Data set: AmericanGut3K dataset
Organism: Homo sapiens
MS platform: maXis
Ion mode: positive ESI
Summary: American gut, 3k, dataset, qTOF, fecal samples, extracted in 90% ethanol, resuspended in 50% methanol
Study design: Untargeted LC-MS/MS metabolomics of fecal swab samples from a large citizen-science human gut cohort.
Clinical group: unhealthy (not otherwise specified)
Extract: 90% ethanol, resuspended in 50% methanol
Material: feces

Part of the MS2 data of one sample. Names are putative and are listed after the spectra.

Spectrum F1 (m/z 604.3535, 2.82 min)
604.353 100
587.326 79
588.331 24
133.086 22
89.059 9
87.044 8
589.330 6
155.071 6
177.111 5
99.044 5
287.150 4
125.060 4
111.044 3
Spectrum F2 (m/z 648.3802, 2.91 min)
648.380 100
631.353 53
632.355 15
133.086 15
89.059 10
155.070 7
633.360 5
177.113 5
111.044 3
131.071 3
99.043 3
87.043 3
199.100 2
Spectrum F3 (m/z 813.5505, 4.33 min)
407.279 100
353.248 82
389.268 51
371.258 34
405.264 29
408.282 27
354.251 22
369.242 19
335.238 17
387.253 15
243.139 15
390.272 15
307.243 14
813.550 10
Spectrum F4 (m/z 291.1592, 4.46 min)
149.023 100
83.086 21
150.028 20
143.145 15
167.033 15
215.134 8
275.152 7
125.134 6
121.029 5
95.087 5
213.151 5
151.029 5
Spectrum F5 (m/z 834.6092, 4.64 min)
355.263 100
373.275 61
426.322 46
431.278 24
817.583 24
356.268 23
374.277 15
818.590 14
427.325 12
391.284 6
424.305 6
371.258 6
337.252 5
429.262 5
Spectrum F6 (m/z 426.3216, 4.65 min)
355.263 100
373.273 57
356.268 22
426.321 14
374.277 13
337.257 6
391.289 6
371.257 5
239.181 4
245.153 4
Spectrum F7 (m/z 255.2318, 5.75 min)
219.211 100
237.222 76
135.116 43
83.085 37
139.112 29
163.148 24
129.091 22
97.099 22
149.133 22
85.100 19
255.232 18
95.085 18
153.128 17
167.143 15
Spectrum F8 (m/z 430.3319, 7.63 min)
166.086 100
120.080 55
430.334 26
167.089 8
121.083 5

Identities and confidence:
F1 (604.3535): Ion C26H54NO14+, likely [M+NH4]+ of C26H50O14; structure open. Confidence 0.93.
F2 (648.3802): Ion C28H58NO15+, likely [M+NH4]+ of C28H54O15; structure open.
Structure candidates for C28H54O15 [M+NH4]+, most likely first: 0.08 OCCOCCOCCOCCOCCOCCOC1COC2C(OCCOCCOCCOCCOCCO)COC12 (in silico); 0.05 O=C(O)CCCCC(=O)OCCOCCOCCOCCOCCOCCOCCOCCOCCOCCOCCO; 0.87 none of these
F3 (813.5505): Composition C48H77O10+; not identified further. Confidence 1.00.
F4 (291.1592): Ion C17H23O4+, likely [M+H]+ of C17H22O4; structure open. Confidence 0.94.
F5 (834.6092): Composition C48H84NO10+; not identified further. Class: Steroids and steroid derivatives. Confidence 0.97.
F6 (426.3216): Neutral formula C24H40O5 ([M+NH4]+); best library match cholic acid, SMILES CC(CCC(=O)O)C1CCC2C3C(O)CC4CC(O)CCC4(C)C3CC(O)C12C. Co-elutes with F5, which gives this ion as a fragment: possibly formed in the source.
F7 (255.2318): Composition C16H31O2+; not identified further.
F8 (430.3319): Ion C27H44NO3+, likely [M+H]+ of C27H43NO3; structure open.
